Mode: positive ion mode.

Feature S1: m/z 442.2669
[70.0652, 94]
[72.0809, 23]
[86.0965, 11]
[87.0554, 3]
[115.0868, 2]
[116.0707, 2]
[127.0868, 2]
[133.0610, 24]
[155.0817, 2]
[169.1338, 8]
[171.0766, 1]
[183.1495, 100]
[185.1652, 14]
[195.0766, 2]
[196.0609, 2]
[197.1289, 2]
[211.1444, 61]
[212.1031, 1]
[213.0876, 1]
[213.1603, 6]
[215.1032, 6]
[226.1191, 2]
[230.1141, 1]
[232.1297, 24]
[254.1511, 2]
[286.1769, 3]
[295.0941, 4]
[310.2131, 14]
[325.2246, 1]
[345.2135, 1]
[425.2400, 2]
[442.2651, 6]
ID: C20H36N5O6+; most likely C20H35N5O6 as [M+H]+. No structure assigned. RT 160 s.
Peak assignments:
- 442.2651: C20H36N5O6+ (precursor)
- 310.2131: C16H28N3O3+
- 232.1297: C9H18N3O4+
- 215.1032: C9H15N2O4+
- 213.1603: C11H21N2O2+
- 211.1444: C11H19N2O2+
- 185.1652: C10H21N2O+
- 183.1495: C10H19N2O+
- 169.1338: C9H17N2O+
- 133.0610: C4H9N2O3+
- 86.0965: C5H12N+
- 72.0809: C4H10N+
- 70.0652: C4H8N+

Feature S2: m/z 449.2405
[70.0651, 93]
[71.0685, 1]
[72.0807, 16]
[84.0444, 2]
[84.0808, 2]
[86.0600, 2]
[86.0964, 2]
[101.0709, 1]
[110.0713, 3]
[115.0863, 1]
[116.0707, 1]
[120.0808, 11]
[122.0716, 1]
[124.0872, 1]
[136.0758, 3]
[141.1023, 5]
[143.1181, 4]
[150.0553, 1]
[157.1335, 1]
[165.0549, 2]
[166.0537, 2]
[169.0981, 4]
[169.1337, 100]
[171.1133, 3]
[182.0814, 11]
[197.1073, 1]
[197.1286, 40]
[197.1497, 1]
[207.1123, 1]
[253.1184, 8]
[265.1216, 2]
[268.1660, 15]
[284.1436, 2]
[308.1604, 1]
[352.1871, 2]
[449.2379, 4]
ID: C22H33N4O6+; most likely C22H32N4O6 as [M+H]+. No structure assigned. RT 163 s.
Structure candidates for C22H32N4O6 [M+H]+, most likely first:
- 22% CC(NC(=O)C(NC(=O)C1CCCN1)C(C)C)C(=O)NC(Cc1ccc(O)cc1)C(=O)O (in silico)
- 78% something else
Peak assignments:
- 449.2379: C22H33N4O6+ (precursor)
- 268.1660: C13H22N3O3+
- 253.1184: C12H17N2O4+
- 197.1286: C10H17N2O2+
- 182.0814: C9H12NO3+
- 169.1337: C9H17N2O+
- 143.1181: C7H15N2O+
- 141.1023: C7H13N2O+
- 120.0808: C8H10N+
- 72.0807: C4H10N+
- 70.0651: C4H8N+

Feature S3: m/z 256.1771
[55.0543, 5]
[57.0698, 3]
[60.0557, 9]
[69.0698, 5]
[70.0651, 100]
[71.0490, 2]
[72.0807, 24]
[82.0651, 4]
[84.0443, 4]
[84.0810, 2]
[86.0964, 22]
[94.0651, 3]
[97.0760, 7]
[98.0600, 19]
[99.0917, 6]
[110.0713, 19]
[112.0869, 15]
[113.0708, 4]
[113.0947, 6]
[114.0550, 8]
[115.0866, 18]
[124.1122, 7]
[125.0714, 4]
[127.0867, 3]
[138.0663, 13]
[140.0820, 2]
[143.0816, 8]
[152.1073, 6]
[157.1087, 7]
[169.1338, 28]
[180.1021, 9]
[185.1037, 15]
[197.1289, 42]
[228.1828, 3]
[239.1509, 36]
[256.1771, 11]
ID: Best ion formula, uncertain: C11H22N5O2+. RT 155 s.
Peak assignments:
- 256.1771: C11H22N5O2+ (precursor)
- 239.1509: C11H19N4O2+ loss of NH3
- 197.1289: C10H17N2O2+ loss of CH5N3
- 185.1037: C7H13N4O2+ loss of C4H9N
- 169.1338: C9H17N2O+ loss of C2H5N3O
- 157.1087: C6H13N4O+ loss of C5H9NO
- 152.1073: C9H14NO+
- 143.0816: C6H11N2O2+
- 138.0663: C6H8N3O+
- 125.0714: C6H9N2O+
- 124.1122: C8H14N+
- 115.0866: C5H11N2O+
- 114.0550: C5H8NO2+
- 112.0869: C5H10N3+
- 110.0713: C5H8N3+
- 99.0917: C5H11N2+
- 98.0600: C5H8NO+
- 97.0760: C5H9N2+
- 86.0964: C5H12N+
- 82.0651: C5H8N+
- 72.0807: C4H10N+
- 70.0651: C4H8N+
- 69.0698: C5H9+
- 55.0543: C4H7+

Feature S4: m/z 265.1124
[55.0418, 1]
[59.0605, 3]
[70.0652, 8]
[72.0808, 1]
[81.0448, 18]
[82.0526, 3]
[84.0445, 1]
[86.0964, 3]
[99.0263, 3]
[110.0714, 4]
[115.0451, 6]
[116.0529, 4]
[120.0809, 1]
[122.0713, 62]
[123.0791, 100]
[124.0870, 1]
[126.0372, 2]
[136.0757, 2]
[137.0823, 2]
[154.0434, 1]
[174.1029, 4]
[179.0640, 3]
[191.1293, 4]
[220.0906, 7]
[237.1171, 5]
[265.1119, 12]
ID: Ion formula C12H17N4OS+; adduct and structure open. Class: Diazines. RT 161 s.
Peak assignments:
- 265.1119: C12H17N4OS+ (precursor)
- 237.1171: C11H17N4S+ loss of CO
- 220.0906: C11H14N3S+ loss of CH3NO
- 174.1029: C10H12N3+ loss of C2H5NOS
- 123.0791: C6H9N3+•
- 122.0713: C6H8N3+
- 110.0714: C5H8N3+
- 81.0448: C4H5N2+
- 70.0652: C4H8N+

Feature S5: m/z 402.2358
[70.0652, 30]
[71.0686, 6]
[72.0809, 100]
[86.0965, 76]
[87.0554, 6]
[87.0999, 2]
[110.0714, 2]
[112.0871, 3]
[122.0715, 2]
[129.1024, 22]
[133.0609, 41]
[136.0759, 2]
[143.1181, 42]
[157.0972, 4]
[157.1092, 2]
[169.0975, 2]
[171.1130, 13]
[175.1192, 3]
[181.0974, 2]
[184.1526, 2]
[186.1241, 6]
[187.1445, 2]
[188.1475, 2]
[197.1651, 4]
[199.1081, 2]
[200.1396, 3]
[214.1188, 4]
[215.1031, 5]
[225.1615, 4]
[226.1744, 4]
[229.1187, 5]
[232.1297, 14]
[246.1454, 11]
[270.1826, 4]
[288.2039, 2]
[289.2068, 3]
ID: C17H32N5O6+; most likely C17H31N5O6 as [M+H]+. No structure assigned. RT 158 s.
Structure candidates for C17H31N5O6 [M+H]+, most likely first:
- 10% CCC(C)C(N)C(=O)NCC(=O)NC(C(=O)NC(CC(N)=O)C(=O)O)C(C)C (in silico)
- 6% CC(C)CC(N)C(=O)NCC(=O)NC(C(=O)NC(CC(N)=O)C(=O)O)C(C)C (in silico)
- 84% something else
Peak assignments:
- 246.1454: C10H20N3O4+
- 232.1297: C9H18N3O4+
- 229.1187: C10H17N2O4+
- 215.1031: C9H15N2O4+
- 186.1241: C8H16N3O2+
- 171.1130: C8H15N2O2+
- 143.1181: C7H15N2O+
- 133.0609: C4H9N2O3+
- 129.1024: C6H13N2O+
- 87.0554: C3H7N2O+
- 86.0965: C5H12N+
- 72.0809: C4H10N+
- 70.0652: C4H8N+

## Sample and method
Source: Burkholderia
Acquired on: Orbitrap ID-X
Study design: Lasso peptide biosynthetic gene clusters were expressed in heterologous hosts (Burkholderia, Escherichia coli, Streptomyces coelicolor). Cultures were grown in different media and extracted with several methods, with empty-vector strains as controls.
Sample: genotype: empty vector control; extract: XAD resin; method: Orbitrap ID-X LC-MS/MS
Project: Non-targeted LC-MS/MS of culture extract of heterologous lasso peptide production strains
